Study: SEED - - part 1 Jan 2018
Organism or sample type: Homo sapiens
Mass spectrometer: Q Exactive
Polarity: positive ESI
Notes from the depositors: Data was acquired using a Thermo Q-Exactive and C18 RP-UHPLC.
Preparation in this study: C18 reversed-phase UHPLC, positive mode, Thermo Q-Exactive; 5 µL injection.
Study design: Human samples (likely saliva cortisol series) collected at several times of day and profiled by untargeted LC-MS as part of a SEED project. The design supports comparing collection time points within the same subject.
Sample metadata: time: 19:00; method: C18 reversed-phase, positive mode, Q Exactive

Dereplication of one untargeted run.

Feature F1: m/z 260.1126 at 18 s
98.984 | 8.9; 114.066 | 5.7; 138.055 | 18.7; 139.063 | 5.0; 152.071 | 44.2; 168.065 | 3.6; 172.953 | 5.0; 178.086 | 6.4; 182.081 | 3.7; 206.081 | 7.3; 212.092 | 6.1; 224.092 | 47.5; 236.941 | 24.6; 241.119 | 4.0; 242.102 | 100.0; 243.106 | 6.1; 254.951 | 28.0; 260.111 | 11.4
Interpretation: C11H18NO6+; most likely C11H17NO6 as [M+H]+. No structure assigned.
Assigned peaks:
  138.055 = C7H8NO2+ (loss of C4H10O4)
  152.071 = C8H10NO2+ (loss of C3H8O4)
  178.086 = C10H12NO2+ (loss of CH6O4)
  206.081 = C11H12NO3+ (loss of 3 H2O)
  212.092 = C10H14NO4+ (loss of CH4O2)
  224.092 = C11H14NO4+ (loss of 2 H2O)
  242.102 = C11H16NO5+ (loss of H2O)
  260.111 = C11H18NO6+ precursor

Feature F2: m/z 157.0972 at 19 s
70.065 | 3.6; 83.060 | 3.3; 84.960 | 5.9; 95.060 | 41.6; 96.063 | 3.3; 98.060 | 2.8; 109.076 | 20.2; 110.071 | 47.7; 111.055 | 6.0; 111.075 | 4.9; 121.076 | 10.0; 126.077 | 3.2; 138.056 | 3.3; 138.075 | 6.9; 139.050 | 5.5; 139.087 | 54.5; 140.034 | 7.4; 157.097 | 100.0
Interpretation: C7H13N2O2+; most likely C7H12N2O2 as [M+H]+. No structure assigned.
Assigned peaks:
  70.065 = C4H8N+ (loss of C3H5NO2)
  83.060 = C4H7N2+ (loss of C3H6O2)
  95.060 = C5H7N2+ (loss of C2H6O2)
  98.060 = C5H8NO+ (loss of C2H5NO)
  109.076 = C6H9N2+ (loss of CH4O2)
  111.055 = C5H7N2O+ (loss of C2H6O)
  121.076 = C7H9N2+ (loss of 2 H2O)
  139.087 = C7H11N2O+ (loss of H2O)
  157.097 = C7H13N2O2+ precursor

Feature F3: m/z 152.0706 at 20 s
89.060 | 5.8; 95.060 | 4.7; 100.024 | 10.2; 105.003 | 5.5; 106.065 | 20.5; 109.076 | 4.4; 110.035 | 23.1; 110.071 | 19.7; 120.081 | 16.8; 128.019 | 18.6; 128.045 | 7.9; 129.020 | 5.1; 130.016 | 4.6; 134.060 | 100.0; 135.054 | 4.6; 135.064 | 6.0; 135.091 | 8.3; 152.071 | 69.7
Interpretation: The ion is C8H10NO2+.
Assigned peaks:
  106.065 = C7H8N+ (loss of CH2O2)
  134.060 = C8H8NO+ (loss of H2O)
  152.071 = C8H10NO2+ precursor
